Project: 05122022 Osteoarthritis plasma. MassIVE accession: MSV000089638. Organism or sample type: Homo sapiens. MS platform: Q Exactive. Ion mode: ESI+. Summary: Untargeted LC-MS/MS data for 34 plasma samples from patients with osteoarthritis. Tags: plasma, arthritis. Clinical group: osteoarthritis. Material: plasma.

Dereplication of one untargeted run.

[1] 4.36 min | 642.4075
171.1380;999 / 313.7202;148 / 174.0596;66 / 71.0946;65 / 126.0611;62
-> No annotation.

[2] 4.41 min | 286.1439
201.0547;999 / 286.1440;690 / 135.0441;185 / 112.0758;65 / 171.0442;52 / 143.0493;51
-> Neutral losses: C5H11N (piperidine) to 201.0547. Putatively Piperine (C17H19NO3, [M+H]+): C1CCCCN1C(=O)C=CC=Cc1ccc2c(c1)OCO2 Stereochemistry is not determined. Compound class: Alkaloids and derivatives.

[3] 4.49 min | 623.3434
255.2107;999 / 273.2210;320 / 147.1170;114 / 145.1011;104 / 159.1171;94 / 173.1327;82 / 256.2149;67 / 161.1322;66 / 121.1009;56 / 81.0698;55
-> Likely formula C33H50O11 ([M+H]+, ion C33H51O11+). Class: Steroids and steroid derivatives. Estimated probability 0.94.
Possible structures for C33H50O11 [M+H]+ (probability): CC1C2C(CC3C4CCC5CC(OC6OC(C(=O)O)C(O)C(O)C6O)CCC5(C)C4CCC32C)OC12CCC(C(=O)O)CO2 (in silico): 0.14; other: 0.86
